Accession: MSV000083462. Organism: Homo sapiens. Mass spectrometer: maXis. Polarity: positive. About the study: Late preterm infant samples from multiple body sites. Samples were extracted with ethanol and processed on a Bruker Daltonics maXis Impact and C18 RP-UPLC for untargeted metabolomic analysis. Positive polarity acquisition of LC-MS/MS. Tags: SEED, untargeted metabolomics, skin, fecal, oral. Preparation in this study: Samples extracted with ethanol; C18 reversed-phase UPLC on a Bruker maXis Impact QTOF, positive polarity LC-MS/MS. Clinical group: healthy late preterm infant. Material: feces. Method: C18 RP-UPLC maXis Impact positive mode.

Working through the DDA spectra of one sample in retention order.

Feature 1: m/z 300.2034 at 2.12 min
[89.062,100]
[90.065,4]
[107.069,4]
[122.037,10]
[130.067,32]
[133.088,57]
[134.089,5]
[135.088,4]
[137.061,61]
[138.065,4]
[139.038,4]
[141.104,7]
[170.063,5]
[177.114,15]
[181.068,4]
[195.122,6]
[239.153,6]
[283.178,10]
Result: Composition C12H30NO7+; not identified further. Confidence 0.94.
Annotated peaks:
89.062 C4H9O2+
133.088 C6H13O3+
137.061 C8H9O2+
195.122 C8H19O5+
239.153 C10H23O6+
283.178 C12H27O7+

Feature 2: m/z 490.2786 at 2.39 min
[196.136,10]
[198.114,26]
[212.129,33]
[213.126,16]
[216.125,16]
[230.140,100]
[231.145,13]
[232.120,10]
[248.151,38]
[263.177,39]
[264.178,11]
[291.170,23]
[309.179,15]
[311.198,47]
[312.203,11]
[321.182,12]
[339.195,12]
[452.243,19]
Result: C22H40N3O9+; most likely C22H39N3O9 as [M+H]+. No structure assigned. Class: Carboxylic acids and derivatives. Confidence 0.99.
Ranked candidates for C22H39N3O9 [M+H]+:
CC(C)CC(NCC(=O)C(O)C(O)C(O)CO)C(=O)NC(C(=O)N1CCCC1C(=O)O)C(C)C (in silico) 0.10
CCC(C)C(NCC(=O)C(O)C(O)C(O)CO)C(=O)NC(C(=O)N1CCCC1C(=O)O)C(C)C (in silico) 0.05
none of these 0.85
Annotated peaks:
196.136 C11H18NO2+
198.114 C10H16NO3+
212.129 C11H18NO3+
213.126 C10H17N2O3+
216.125 C10H18NO4+
230.140 C11H20NO4+
232.120 C10H18NO5+
248.151 C11H22NO5+
263.177 C15H23N2O2+
311.198 C16H27N2O4+
339.195 C17H27N2O5+

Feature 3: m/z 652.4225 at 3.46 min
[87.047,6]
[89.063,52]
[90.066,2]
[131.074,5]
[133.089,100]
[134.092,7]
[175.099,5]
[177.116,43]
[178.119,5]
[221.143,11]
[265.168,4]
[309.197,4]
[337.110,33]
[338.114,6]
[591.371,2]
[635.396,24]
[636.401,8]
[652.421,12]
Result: Composition C28H62NO15+; not identified further. Confidence 1.00.
Annotated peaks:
175.099 C8H15O4+
265.168 C12H25O6+
635.396 C28H59O15+
652.421 C28H62NO15+ (precursor)

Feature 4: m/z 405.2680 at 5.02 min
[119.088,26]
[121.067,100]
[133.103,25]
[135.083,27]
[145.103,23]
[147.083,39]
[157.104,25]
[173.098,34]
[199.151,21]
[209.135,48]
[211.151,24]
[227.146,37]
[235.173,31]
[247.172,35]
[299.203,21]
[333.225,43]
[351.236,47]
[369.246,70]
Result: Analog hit: 3-Dehydrocholic acid | CC(CCC(=O)O)C1CCC2C3C(O)CC4CC(=O)CCC4(C)C3CC(O)C12C | [M+H]+ | delta -2.0157 | -H2. Ion C24H37O5+, neutral C24H36O5. The link is tentative.
Annotated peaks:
119.088 C9H11+
121.067 C8H9O+
133.103 C10H13+
145.103 C11H13+
147.083 C10H11O+
157.104 C12H13+
173.098 C12H13O+
199.151 C15H19+
209.135 C16H17+
211.151 C16H19+
227.146 C16H19O+
247.172 C16H23O2+
333.225 C24H29O+
351.236 C24H31O2+
369.246 C24H33O3+

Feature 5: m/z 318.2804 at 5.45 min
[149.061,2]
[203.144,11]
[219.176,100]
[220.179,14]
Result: Composition C21H36NO+; not identified further. Confidence 1.00.
Annotated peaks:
203.144 C14H19O+
219.176 C15H23O+

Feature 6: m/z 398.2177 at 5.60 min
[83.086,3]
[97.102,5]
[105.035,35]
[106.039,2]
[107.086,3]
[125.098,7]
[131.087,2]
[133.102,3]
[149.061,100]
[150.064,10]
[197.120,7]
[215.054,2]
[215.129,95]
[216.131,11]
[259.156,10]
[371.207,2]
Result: C20H32NO7+; most likely C20H28O7 as [M+NH4]+. No structure assigned. Confidence 0.98.
Ranked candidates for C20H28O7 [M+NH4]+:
O=C(O)CCCCCCCC(=O)OCCOCCOC(=O)c1ccccc1 (in silico) 0.14
none of these 0.86
Annotated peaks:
97.102 C7H13+
105.035 C7H5O+
125.098 C8H13O+
149.061 C9H9O2+
197.120 C11H17O3+
215.129 C11H19O4+
259.156 C13H23O5+

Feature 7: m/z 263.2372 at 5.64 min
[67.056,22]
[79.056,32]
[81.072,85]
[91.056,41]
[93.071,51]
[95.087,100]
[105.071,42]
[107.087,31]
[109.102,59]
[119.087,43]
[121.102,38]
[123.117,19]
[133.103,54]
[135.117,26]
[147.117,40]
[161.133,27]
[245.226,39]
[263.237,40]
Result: Composition C18H31O+; not identified further. Class: Fatty Acyls. May be an in-source fragment. Confidence 1.00.
Annotated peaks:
67.056 C5H7+
79.056 C6H7+
81.072 C6H9+
91.056 C7H7+
93.071 C7H9+
95.087 C7H11+
105.071 C8H9+
107.087 C8H11+
109.102 C8H13+
119.087 C9H11+
121.102 C9H13+
123.117 C9H15+
133.103 C10H13+
135.117 C10H15+
147.117 C11H15+
161.133 C12H17+
245.226 C18H29+
263.237 C18H31O+ (precursor)

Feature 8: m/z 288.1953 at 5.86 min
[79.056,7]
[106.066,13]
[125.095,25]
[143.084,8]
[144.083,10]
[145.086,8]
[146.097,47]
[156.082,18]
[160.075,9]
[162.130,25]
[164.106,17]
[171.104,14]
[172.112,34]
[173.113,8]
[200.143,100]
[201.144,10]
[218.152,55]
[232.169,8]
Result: Composition C18H26NO2+; not identified further. Confidence 0.99.
Annotated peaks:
79.056 C6H7+
106.066 C7H8N+
125.095 C8H13O+
144.083 C10H10N+
146.097 C10H12N+
156.082 C11H10N+
160.075 C10H10NO+
162.130 C11H16N+
172.112 C12H14N+
200.143 C14H18N+
232.169 C15H22NO+

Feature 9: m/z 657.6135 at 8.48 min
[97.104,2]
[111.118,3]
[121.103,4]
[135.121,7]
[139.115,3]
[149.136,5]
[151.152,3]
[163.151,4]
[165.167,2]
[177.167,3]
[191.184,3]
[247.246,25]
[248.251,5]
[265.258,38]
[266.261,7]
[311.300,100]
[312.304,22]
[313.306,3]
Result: Composition C40H81O6+; not identified further. Class: Fatty Acyls. Confidence 0.99.
Annotated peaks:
121.103 C9H13+
163.151 C12H19+
247.246 C18H31+
265.258 C18H33O+
311.300 C20H39O2+

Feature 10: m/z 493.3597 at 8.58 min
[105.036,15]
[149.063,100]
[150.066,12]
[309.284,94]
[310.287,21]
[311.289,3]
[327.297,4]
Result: C29H49O6+; most likely C29H48O6 as [M+H]+. No structure assigned. Confidence 0.98.
Ranked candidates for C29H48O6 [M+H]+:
CCCCCCC(O)CCCCCCCCCCC(=O)OCCOCCOC(=O)c1ccccc1 (in silico) 0.20
none of these 0.80
Annotated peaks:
105.036 C7H5O+
149.063 C9H9O2+
309.284 C20H37O2+
